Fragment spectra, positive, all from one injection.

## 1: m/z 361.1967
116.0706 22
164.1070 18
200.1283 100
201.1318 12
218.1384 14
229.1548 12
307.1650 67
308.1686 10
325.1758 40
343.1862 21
Likely formula C16H28N2O7 ([M+H]+, ion C16H29N2O7+). Class: Carboxylic acids and derivatives. (p = 0.77). Retention 104 s.
Annotated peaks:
  343.1862 C16H27N2O6+ loss of H2O
  325.1758 C16H25N2O5+ loss of 2 H2O
  307.1650 C16H23N2O4+ loss of 3 H2O
  229.1548 C11H21N2O3+
  218.1384 C10H20NO4+
  200.1283 C10H18NO3+
  164.1070 C10H14NO+
  116.0706 C5H10NO2+

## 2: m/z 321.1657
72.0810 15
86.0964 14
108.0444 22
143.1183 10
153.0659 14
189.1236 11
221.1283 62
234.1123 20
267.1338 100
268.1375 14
Likely formula C13H24N2O7 ([M+H]+, ion C13H25N2O7+). (p = 0.92). Retention 41 s.
Annotated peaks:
  267.1338 C13H19N2O4+ loss of 3 H2O
  221.1283 C12H17N2O2+
  189.1236 C8H17N2O3+
  153.0659 C7H9N2O2+
  143.1183 C7H15N2O+
  108.0444 C6H6NO+
  86.0964 C5H12N+
  72.0810 C4H10N+

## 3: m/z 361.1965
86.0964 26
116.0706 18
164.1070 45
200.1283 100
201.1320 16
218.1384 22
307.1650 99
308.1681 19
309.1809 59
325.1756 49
Likely formula C16H28N2O7 ([M+H]+, ion C16H29N2O7+). (p = 0.80). Retention 72 s.
Annotated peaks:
  325.1756 C16H25N2O5+ loss of 2 H2O
  307.1650 C16H23N2O4+ loss of 3 H2O
  218.1384 C10H20NO4+
  200.1283 C10H18NO3+
  164.1070 C10H14NO+
  116.0706 C5H10NO2+
  86.0964 C5H12N+

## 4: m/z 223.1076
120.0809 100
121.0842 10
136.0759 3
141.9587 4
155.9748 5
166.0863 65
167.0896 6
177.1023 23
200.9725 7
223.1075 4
Level 2: Glycyl-L-phenylalanine | C11H14N2O3 | [M+H]+ | OC(=O)C(Cc1ccccc1)NC(=O)CN. (Organic acids and derivatives > Carboxylic acids and derivatives). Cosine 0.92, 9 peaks. Retention 59 s.
Annotated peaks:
  223.1075 C11H15N2O3+ precursor
  177.1023 C10H13N2O+ loss of CH2O2
  166.0863 C9H12NO2+ loss of C2H3NO
  120.0809 C8H10N+ phenylalanine immonium

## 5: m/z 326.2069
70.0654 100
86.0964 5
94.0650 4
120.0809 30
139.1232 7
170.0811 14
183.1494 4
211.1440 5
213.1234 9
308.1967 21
Likely formula C16H27N3O4 ([M+H]+, ion C16H28N3O4+). (p = 0.86). Retention 58 s.
Annotated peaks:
  308.1967 C16H26N3O3+ loss of H2O
  213.1234 C10H17N2O3+
  211.1440 C11H19N2O2+
  183.1494 C10H19N2O+
  170.0811 C8H12NO3+
  139.1232 C8H15N2+
  120.0809 C8H10N+
  86.0964 C5H12N+
  70.0654 C4H8N+
Candidates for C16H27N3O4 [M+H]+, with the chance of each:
  Ile-Pro-Pro, CCC(C)C(N)C(=O)N1CCCC1C(=O)N1CCCC1C(=O)O (0.18)
  Leu-Pro-Pro, CC(C)CC(N)C(=O)N1CCCC1C(=O)N1CCCC1C(=O)O (0.11)
  Pro-Ile-Pro, CCC(C)C(NC(=O)C1CCCN1)C(=O)N1CCCC1C(=O)O (0.03)
  none of these (0.68)

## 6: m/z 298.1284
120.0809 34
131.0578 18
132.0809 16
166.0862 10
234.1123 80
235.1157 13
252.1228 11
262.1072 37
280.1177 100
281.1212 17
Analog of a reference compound (O=CC(NC(Cc1ccccc1)C(=O)O)C(O)C(O)C(O)CO); mass difference -30.0106, -CH2O. That gives C14H19NO6 ([M+H]+). Treat the relationship as a lead only. Retention 45 s.
Annotated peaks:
  280.1177 C14H18NO5+ loss of H2O
  262.1072 C14H16NO4+ loss of 2 H2O
  252.1228 C13H18NO4+ loss of CH2O2
  234.1123 C13H16NO3+ loss of CH2O2 + H2O
  166.0862 C9H12NO2+
  132.0809 C9H10N+
  120.0809 C8H10N+

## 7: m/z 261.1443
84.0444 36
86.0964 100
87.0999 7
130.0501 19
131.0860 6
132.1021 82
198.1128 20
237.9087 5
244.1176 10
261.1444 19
C11H20N2O5, seen as [M+H]+. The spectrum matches gamma-Glutamylleucine, C(CC(C)C)(NC(=O)CCC(N)C(=O)O)C(=O)O (MSI level 2). Stereochemistry is not determined. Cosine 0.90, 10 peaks. Retention 72 s.
Annotated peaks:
  261.1444 C11H21N2O5+ precursor
  244.1176 C11H18NO5+ loss of NH3
  198.1128 C10H16NO3+ loss of CH5NO2
  132.1021 C6H14NO2+
  130.0501 C5H8NO3+
  86.0964 C5H12N+
  84.0444 C4H6NO+

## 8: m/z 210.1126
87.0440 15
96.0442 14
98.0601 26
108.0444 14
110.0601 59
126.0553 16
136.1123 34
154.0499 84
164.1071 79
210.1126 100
Composition C11H16NO3+; not identified further. (p = 0.99). Retention 189 s.
Annotated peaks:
  210.1126 C11H16NO3+ precursor
  164.1071 C10H14NO+ loss of CH2O2
  154.0499 C7H8NO3+ loss of C4H8
  136.1123 C9H14N+ loss of C2H2O3
  126.0553 C6H8NO2+ loss of C5H8O
  110.0601 C6H8NO+
  108.0444 C6H6NO+
  98.0601 C5H8NO+
  96.0442 C5H6NO+
  87.0440 C4H7O2+

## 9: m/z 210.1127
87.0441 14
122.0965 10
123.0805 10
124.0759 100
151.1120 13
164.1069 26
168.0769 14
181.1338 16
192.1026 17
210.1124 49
Composition C11H16NO3+; not identified further. (p = 0.98). Retention 172 s.
Annotated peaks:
  210.1124 C11H16NO3+ precursor
  192.1026 C11H14NO2+ loss of H2O
  164.1069 C10H14NO+ loss of CH2O2
  151.1120 C10H15O+ loss of CHNO2
  124.0759 C7H10NO+ loss of C4H6O2
  123.0805 C8H11O+ loss of C3H5NO2
  122.0965 C8H12N+ loss of C3H4O3
  87.0441 C4H7O2+

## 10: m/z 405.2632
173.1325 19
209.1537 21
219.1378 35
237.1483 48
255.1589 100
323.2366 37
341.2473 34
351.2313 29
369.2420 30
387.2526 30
Composition C24H37O5+; not identified further. (p = 1.00). Retention 223 s.
Annotated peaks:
  387.2526 C24H35O4+ loss of H2O
  369.2420 C24H33O3+ loss of 2 H2O
  351.2313 C24H31O2+ loss of 3 H2O
  341.2473 C23H33O2+ loss of CH2O2 + H2O
  323.2366 C23H31O+ loss of CH6O4
  255.1589 C14H23O4+
  237.1483 C14H21O3+
  219.1378 C14H19O2+
  209.1537 C13H21O2+
  173.1325 C13H17+

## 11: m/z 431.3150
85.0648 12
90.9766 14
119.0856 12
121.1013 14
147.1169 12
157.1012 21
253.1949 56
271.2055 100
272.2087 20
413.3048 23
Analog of diosgenin (CC1CCC2(OC1)OC1CC3C4CC=C5CC(O)CCC5(C)C4CCC3(C)C1C2C); mass difference +15.9949, +O. That gives C27H42O4 ([M+H]+). Most simply an extra oxygen (hydroxylated or oxidized form), position undetermined. Treat the relationship as a lead only. Retention 332 s.
Annotated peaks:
  271.2055 C19H27O+
  253.1949 C19H25+
  157.1012 C12H13+
  147.1169 C11H15+
  121.1013 C9H13+
  119.0856 C9H11+

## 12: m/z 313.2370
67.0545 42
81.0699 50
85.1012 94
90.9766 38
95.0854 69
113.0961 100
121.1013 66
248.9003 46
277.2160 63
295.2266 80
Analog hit: FA 18:1;O2 | [M+H-H2O]+ | delta +15.9949 | +O. Ion formula C18H33O4+. The formula is firmer than the structure. Retention 267 s.
Annotated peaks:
  295.2266 C18H31O3+ loss of H2O
  277.2160 C18H29O2+ loss of 2 H2O
  121.1013 C9H13+
  113.0961 C7H13O+
  95.0854 C7H11+
  85.1012 C6H13+
  81.0699 C6H9+
  67.0545 C5H7+

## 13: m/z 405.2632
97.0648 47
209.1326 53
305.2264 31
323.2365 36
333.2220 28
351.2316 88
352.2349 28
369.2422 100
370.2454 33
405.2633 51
Composition C24H37O5+; not identified further. Class: Steroids and steroid derivatives. (p = 1.00). Retention 234 s.
Annotated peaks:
  405.2633 C24H37O5+ precursor
  369.2422 C24H33O3+ loss of 2 H2O
  351.2316 C24H31O2+ loss of 3 H2O
  333.2220 C24H29O+ loss of H8O4
  323.2365 C23H31O+ loss of CH6O4
  305.2264 C23H29+
  209.1326 C16H17+
  97.0648 C6H9O+

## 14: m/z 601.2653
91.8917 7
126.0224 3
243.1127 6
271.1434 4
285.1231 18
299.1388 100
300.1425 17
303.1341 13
Composition C33H37N4O7+; not identified further. Class: Tetrapyrroles and derivatives. (p = 0.95). Retention 254 s.
Annotated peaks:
  303.1341 C16H19N2O4+
  299.1388 C17H19N2O3+
  285.1231 C16H17N2O3+
  271.1434 C16H19N2O2+
  243.1127 C14H15N2O2+

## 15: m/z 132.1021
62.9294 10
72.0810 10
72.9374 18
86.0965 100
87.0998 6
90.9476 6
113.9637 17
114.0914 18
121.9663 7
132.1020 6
Likely formula C6H13NO2 ([M+H]+, ion C6H14NO2+). Class: Carboxylic acids and derivatives. (p = 0.97). Retention 70 s.
Annotated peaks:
  132.1020 C6H14NO2+ precursor
  114.0914 C6H12NO+ loss of H2O
  86.0965 C5H12N+ loss of CH2O2
  72.0810 C4H10N+ loss of C2H4O2
Candidates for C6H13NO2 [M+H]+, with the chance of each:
  Leucine, CC(C)CC(N)C(=O)O (0.28)
  Isoleucine, CCC(C)C(N)C(=O)O (0.12)
  Norleucine, CCCCC(N)C(=O)O (0.05)
  none of these (0.55)

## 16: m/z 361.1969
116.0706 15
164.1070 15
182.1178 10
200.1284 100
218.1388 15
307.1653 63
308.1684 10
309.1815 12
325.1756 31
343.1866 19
Likely formula C16H28N2O7 ([M+H]+, ion C16H29N2O7+). Class: Carboxylic acids and derivatives. (p = 0.77). Retention 93 s.
Annotated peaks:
  343.1866 C16H27N2O6+ loss of H2O
  325.1756 C16H25N2O5+ loss of 2 H2O
  307.1653 C16H23N2O4+ loss of 3 H2O
  218.1388 C10H20NO4+
  200.1284 C10H18NO3+
  182.1178 C10H16NO2+
  164.1070 C10H14NO+
  116.0706 C5H10NO2+

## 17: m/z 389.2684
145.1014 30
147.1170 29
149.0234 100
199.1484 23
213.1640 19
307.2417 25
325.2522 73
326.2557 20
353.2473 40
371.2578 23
Composition C24H37O4+; not identified further. (p = 1.00). Retention 228 s.
Annotated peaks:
  371.2578 C24H35O3+ loss of H2O
  353.2473 C24H33O2+ loss of 2 H2O
  325.2522 C23H33O+ loss of CH2O2 + H2O
  307.2417 C23H31+ loss of CH6O4
  213.1640 C16H21+
  199.1484 C15H19+
  149.0234 C8H5O3+
  147.1170 C11H15+
  145.1014 C11H13+

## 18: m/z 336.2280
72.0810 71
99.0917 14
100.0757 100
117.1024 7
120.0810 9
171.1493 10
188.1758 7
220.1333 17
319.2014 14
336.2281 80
Likely formula C18H29N3O3 ([M+H]+, ion C18H30N3O3+). (p = 0.87). Retention 112 s.
Annotated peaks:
  336.2281 C18H30N3O3+ precursor
  319.2014 C18H27N2O3+ loss of NH3
  220.1333 C13H18NO2+
  188.1758 C9H22N3O+
  171.1493 C9H19N2O+
  120.0810 C8H10N+
  117.1024 C5H13N2O+
  100.0757 C5H10NO+
  99.0917 C5H11N2+
  72.0810 C4H10N+

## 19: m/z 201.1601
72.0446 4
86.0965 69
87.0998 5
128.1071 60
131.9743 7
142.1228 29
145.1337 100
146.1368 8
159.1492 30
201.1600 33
Level 2: C10H20N2O2 | [M+H]+ | N(CCCCCNC(C)=O)C(=O)CC. Retention 87 s.
Annotated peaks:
  201.1600 C10H21N2O2+ precursor
  159.1492 C8H19N2O+ loss of C2H2O
  145.1337 C7H17N2O+ loss of C3H4O
  142.1228 C8H16NO+ loss of C2H5NO
  128.1071 C7H14NO+ loss of C3H7NO
  86.0965 C5H12N+
  72.0446 C3H6NO+

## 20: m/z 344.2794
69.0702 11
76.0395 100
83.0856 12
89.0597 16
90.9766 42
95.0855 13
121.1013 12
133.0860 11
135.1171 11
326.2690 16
Composition C19H38NO4+; not identified further. Class: Carboxylic acids and derivatives. (p = 1.00). Retention 347 s.
Annotated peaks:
  326.2690 C19H36NO3+ loss of H2O
  135.1171 C10H15+
  121.1013 C9H13+
  95.0855 C7H11+
  83.0856 C6H11+
  76.0395 C2H6NO2+
  69.0702 C5H9+

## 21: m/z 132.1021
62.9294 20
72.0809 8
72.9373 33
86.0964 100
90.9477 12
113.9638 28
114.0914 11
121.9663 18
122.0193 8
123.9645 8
Likely formula C6H13NO2 ([M+H]+, ion C6H14NO2+). (p = 0.96). Retention 108 s.
Annotated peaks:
  114.0914 C6H12NO+ loss of H2O
  86.0964 C5H12N+ loss of CH2O2
  72.0809 C4H10N+ loss of C2H4O2
Candidates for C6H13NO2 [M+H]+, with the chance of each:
  Leucine, CC(C)CC(N)C(=O)O (0.28)
  Isoleucine, CCC(C)C(N)C(=O)O (0.12)
  Norleucine, CCCCC(N)C(=O)O (0.05)
  none of these (0.55)

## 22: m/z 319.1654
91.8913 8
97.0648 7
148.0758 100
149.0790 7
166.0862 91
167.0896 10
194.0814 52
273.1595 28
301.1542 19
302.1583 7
Likely formula C17H22N2O4 ([M+H]+, ion C17H23N2O4+). (p = 0.94). Retention 203 s.
Annotated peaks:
  301.1542 C17H21N2O3+ loss of H2O
  273.1595 C16H21N2O2+ loss of CH2O2
  194.0814 C10H12NO3+
  166.0862 C9H12NO2+
  148.0758 C9H10NO+
  97.0648 C6H9O+

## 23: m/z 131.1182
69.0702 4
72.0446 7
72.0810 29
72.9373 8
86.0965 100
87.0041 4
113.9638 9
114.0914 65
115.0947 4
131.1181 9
Composition C6H15N2O+; not identified further. May be an in-source fragment. (p = 1.00). Retention 42 s.
Annotated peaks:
  131.1181 C6H15N2O+ precursor
  114.0914 C6H12NO+ loss of NH3
  86.0965 C5H12N+ loss of CH3NO
  72.0810 C4H10N+ loss of C2H5NO
  72.0446 C3H6NO+ loss of C3H9N
  69.0702 C5H9+ loss of CH6N2O

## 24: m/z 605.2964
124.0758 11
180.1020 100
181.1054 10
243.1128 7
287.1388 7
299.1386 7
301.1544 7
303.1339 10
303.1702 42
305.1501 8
Composition C33H41N4O7+; not identified further. Class: Tetrapyrroles and derivatives. (p = 0.90). Retention 227 s.
Annotated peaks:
  305.1501 C16H21N2O4+
  303.1702 C17H23N2O3+
  303.1339 C16H19N2O4+
  301.1544 C17H21N2O3+
  299.1386 C17H19N2O3+
  287.1388 C16H19N2O3+
  243.1128 C14H15N2O2+
  180.1020 C10H14NO2+
  124.0758 C7H10NO+

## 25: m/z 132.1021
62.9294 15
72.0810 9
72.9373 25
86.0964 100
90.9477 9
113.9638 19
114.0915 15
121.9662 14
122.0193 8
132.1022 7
Likely formula C6H13NO2 ([M+H]+, ion C6H14NO2+). Class: Carboxylic acids and derivatives. (p = 0.97). Retention 82 s.
Annotated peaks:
  132.1022 C6H14NO2+ precursor
  114.0915 C6H12NO+ loss of H2O
  86.0964 C5H12N+ loss of CH2O2
  72.0810 C4H10N+ loss of C2H4O2
Candidates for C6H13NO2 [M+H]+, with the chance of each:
  Leucine, CC(C)CC(N)C(=O)O (0.28)
  Isoleucine, CCC(C)C(N)C(=O)O (0.12)
  Norleucine, CCCCC(N)C(=O)O (0.05)
  none of these (0.55)

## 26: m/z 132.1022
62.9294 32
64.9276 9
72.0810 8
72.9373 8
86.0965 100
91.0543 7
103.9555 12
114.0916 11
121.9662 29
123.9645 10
Likely formula C6H13NO2 ([M+H]+, ion C6H14NO2+). Class: Carboxylic acids and derivatives. (p = 0.96). Retention 160 s.
Annotated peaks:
  114.0916 C6H12NO+ loss of H2O
  86.0965 C5H12N+ loss of CH2O2
  72.0810 C4H10N+ loss of C2H4O2
Candidates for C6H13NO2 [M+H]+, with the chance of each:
  Leucine, CC(C)CC(N)C(=O)O (0.19)
  Isoleucine, CCC(C)C(N)C(=O)O (0.13)
  none of these (0.68)

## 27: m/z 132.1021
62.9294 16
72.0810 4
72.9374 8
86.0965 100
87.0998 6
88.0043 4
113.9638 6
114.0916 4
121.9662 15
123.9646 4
Likely formula C6H13NO2 ([M+H]+, ion C6H14NO2+). Class: Carboxylic acids and derivatives. (p = 0.97). Retention 144 s.
Annotated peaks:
  114.0916 C6H12NO+ loss of H2O
  86.0965 C5H12N+ loss of CH2O2
Candidates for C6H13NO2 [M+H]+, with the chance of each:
  Leucine, CC(C)CC(N)C(=O)O (0.39)
  Isoleucine, CCC(C)C(N)C(=O)O (0.13)
  none of these (0.48)

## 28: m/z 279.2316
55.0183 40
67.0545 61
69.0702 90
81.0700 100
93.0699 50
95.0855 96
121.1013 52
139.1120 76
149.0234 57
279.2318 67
Composition C18H31O2+; not identified further. Class: Fatty Acyls. (p = 1.00). Retention 349 s.
Annotated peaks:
  279.2318 C18H31O2+ precursor
  139.1120 C9H15O+
  121.1013 C9H13+
  95.0855 C7H11+
  93.0699 C7H9+
  81.0700 C6H9+
  69.0702 C5H9+
  67.0545 C5H7+
  55.0183 C3H3O+

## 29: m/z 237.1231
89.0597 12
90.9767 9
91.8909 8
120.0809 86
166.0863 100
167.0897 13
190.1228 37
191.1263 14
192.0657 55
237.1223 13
Composition C12H17N2O3+; not identified further. (p = 1.00). Retention 63 s.
Annotated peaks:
  237.1223 C12H17N2O3+ precursor
  192.0657 C10H10NO3+ loss of C2H7N
  166.0863 C9H12NO2+ loss of C3H5NO
  120.0809 C8H10N+
Candidates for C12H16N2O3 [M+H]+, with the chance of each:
  Ala-phe, CC(N)C(=O)NC(Cc1ccccc1)C(=O)O (0.29)
  2-(ethylcarbamoylamino)-3-phenylpropanoic acid, CCNC(=O)NC(Cc1ccccc1)C(=O)O (0.08)
  beta-Ala-Phe, NCCC(=O)NC(Cc1ccccc1)C(=O)O (0.03)
  none of these (0.60)

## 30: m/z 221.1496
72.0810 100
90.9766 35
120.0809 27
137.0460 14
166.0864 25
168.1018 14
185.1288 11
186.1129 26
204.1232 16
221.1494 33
Composition C9H21N2O4+; not identified further. (p = 0.91). Retention 57 s.
Annotated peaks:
  221.1494 C9H21N2O4+ precursor
  204.1232 C9H18NO4+ loss of NH3
  186.1129 C9H16NO3+ loss of H2O + NH3
  185.1288 C9H17N2O2+ loss of 2 H2O
  168.1018 C9H14NO2+ loss of 2 H2O + NH3
  120.0809 C8H10N+
  72.0810 C4H10N+

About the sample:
Source: Homo sapiens
Instrument: Q Exactive
Study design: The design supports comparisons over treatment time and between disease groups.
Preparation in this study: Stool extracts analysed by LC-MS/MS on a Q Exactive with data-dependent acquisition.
This injection: clinical group: ulcerative colitis; time: week 6; material: feces
Project: Untargeted Metabolomics Samples UCSD
